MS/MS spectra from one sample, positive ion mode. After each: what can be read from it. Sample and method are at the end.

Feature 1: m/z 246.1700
61.0401	0.150
123.0805	0.132 [C8H11O+]
124.0872	0.356
133.1014	1.000 [C10H13+]
147.1170	0.189 [C11H15+ loss of CH9NO4]
151.1119	0.386 [C10H15O+ loss of C2H9NO3]
153.0911	0.217 [C9H13O2+ loss of C3H11NO2]
175.1118	0.175 [C12H15O+ loss of H9NO3]
193.1227	0.484 [C12H17O2+ loss of 2 H2O + NH3]
211.1330	0.325 [C12H19O3+ loss of H2O + NH3]
What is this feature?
Likely formula C12H20O4 ([M+NH4]+, ion C12H24NO4+). Retention time: 147 s.
Chance of each structure for C12H20O4 [M+NH4]+: 18% 11-hydroxy-9,10-dihydrojasmonic acid, CC(O)CCCC1C(=O)CCC1CC(=O)O; 3% 12-hydroxy-9,10-dihydrojasmonic acid, O=C(O)CC1CCC(=O)C1CCCCCO; 79% something else

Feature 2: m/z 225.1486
71.0494	0.418 [C4H7O+]
99.0441	0.942 [C5H7O2+]
119.0857	0.455 [C9H11+]
121.1013	0.844 [C9H13+]
123.0806	1.000 [C8H11O+]
133.1014	0.375 [C10H13+ loss of C3H8O3]
149.0962	0.808 [C10H13O+ loss of C3H8O2]
151.1118	0.481 [C10H15O+ loss of C3H6O2]
207.1382	0.702 [C13H19O2+ loss of H2O]
209.1538	0.441
Best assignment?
Ion formula C13H21O3+; adduct and structure open. Retention time: 161 s.

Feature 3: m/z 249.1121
59.0496	0.089 [C3H7O+]
129.0700	0.069 [C10H9+]
131.0858	0.108 [C10H11+]
159.0805	0.221 [C11H11O+ loss of C3H6O3]
161.0961	0.063 [C11H13O+ loss of C3H4O3]
187.0756	0.179 [C12H11O2+ loss of C2H6O2]
189.0913	0.092 [C12H13O2+ loss of C2H4O2]
204.0784	0.077 [C12H12O3+•]
231.1016	0.066 [C14H15O3+ loss of H2O]
249.1121	1.000 [C14H17O4+ precursor]
Best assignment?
Ion formula C14H17O4+; adduct and structure open. Retention time: 169 s.

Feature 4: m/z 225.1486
71.0494	0.373 [C4H7O+]
85.0285	0.941 [C4H5O2+]
99.0440	0.465 [C5H7O2+]
119.0857	0.356 [C9H11+]
121.1014	0.470 [C9H13+]
123.0806	0.792 [C8H11O+]
123.1170	1.000 [C9H15+]
149.0962	0.852 [C10H13O+ loss of C3H8O2]
167.1069	0.483 [C10H15O2+ loss of C3H6O]
207.1383	0.583 [C13H19O2+ loss of H2O]
Best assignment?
Ion formula C13H21O3+; adduct and structure open. Retention time: 139 s.

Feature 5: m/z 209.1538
71.0494	0.327 [C4H7O+]
93.0699	0.207 [C7H9+]
99.0441	0.394 [C5H7O2+]
107.0856	0.189 [C8H11+]
109.1013	0.353 [C8H13+]
123.0806	1.000 [C8H11O+ loss of C5H10O]
124.0759	0.320
133.1014	0.407 [C10H13+ loss of C3H8O2]
151.1119	0.826 [C10H15O+ loss of C3H6O]
209.1538	0.337 [C13H21O2+ precursor]
What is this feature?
Ion formula C13H21O2+; adduct and structure open. Retention time: 173 s.

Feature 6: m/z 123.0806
67.0546	0.400 [C5H7+ loss of C3H4O]
70.0129	0.129
79.0181	0.430 [C5H3O+ loss of C3H8]
79.0544	0.770 [C6H7+ loss of C2H4O]
81.0700	0.236 [C6H9+ loss of C2H2O]
88.0232	0.194
95.0491	0.141 [C6H7O+ loss of C2H4]
95.0855	0.620 [C7H11+ loss of CO]
105.0700	0.223 [C8H9+ loss of H2O]
123.0806	1.000 [C8H11O+ precursor]
What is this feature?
Ion formula C8H11O+; adduct and structure open. Retention time: 145 s.

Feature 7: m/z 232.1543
111.0805	0.666 [C7H11O+]
139.0756	1.000 [C8H11O2+ loss of C3H11NO2]
151.0755	0.301 [C9H11O2+ loss of C2H11NO2]
157.0859	0.311 [C8H13O3+ loss of C3H9NO]
158.0963	0.176
168.1385	0.418 [C10H18NO+ loss of CH2O2 + H2O]
179.0706	0.241
186.1492	0.389 [C10H20NO2+ loss of CH2O2]
197.1180	0.141 [C11H17O3+ loss of H2O + NH3]
215.0912	0.134
What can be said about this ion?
Ion formula C11H22NO4+; adduct and structure open. Retention time: 140 s.

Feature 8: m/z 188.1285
83.0857	0.248 [C6H11+]
93.0699	0.212 [C7H9+ loss of C2H9NO3]
107.0856	0.356 [C8H11+ loss of CH7NO3]
110.0965	0.244 [C7H12N+ loss of C2H6O3]
111.0805	0.548 [C7H11O+ loss of C2H7NO2]
125.0963	0.665 [C8H13O+ loss of CH5NO2]
135.0807	0.275 [C9H11O+ loss of 2 H2O + NH3]
138.0917	0.508 [C8H12NO+ loss of CH6O2]
153.0911	0.474 [C9H13O2+ loss of H2O + NH3]
170.1177	1.000 [C9H16NO2+ loss of H2O]
What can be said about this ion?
Ion formula C9H18NO3+; adduct and structure open. Retention time: 153 s.

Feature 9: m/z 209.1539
71.0494	0.292 [C4H7O+]
93.0699	0.284 [C7H9+]
99.0441	0.678 [C5H7O2+]
99.0805	0.312 [C6H11O+]
109.0649	0.353 [C7H9O+]
109.1013	0.266 [C8H13+]
123.0806	0.373 [C8H11O+ loss of C5H10O]
133.1014	0.495 [C10H13+ loss of C3H8O2]
151.1118	0.406 [C10H15O+ loss of C3H6O]
153.0911	1.000 [C9H13O2+ loss of C4H8]
Identity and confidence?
Ion formula C13H21O2+; adduct and structure open. Retention time: 152 s.

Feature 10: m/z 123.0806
56.9652	0.190
67.0545	0.112 [C5H7+ loss of C3H4O]
70.0128	0.211
79.0180	0.809 [C5H3O+ loss of C3H8]
81.0700	0.155 [C6H9+ loss of C2H2O]
88.0232	0.346
95.0491	0.100 [C6H7O+ loss of C2H4]
95.0855	0.187 [C7H11+ loss of CO]
100.0243	0.096
123.0806	1.000 [C8H11O+ precursor]
What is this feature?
Likely formula C8H10O ([M+H]+, ion C8H11O+). Retention time: 156 s.

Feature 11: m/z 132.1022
69.0702	0.051 [C5H9+ loss of CH5NO2]
72.9374	0.158
86.0965	1.000 [C5H12N+ loss of CH2O2]
87.0998	0.054
88.0042	0.079
90.9476	0.046
99.0034	0.036
105.0700	0.036
113.9639	0.129
122.0195	0.085
What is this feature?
Likely formula C6H13NO2 ([M+H]+, ion C6H14NO2+). Retention time: 142 s.
Chance of each structure for C6H13NO2 [M+H]+: 23% Leucine, CC(C)CC(N)C(=O)O; 12% Isoleucine, CCC(C)C(N)C(=O)O; 5% Norleucine, CCCCC(N)C(=O)O; 60% something else

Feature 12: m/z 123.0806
56.9653	0.246
70.0129	0.313
79.0181	1.000 [C5H3O+ loss of C3H8]
81.0701	0.101 [C6H9+ loss of C2H2O]
82.0653	0.092
88.0232	0.286
95.0491	0.090 [C6H7O+ loss of C2H4]
95.0855	0.147 [C7H11+ loss of CO]
100.0244	0.096
123.0806	0.685 [C8H11O+ precursor]
What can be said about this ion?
Likely formula C8H10O ([M+H]+, ion C8H11O+). Retention time: 169 s.
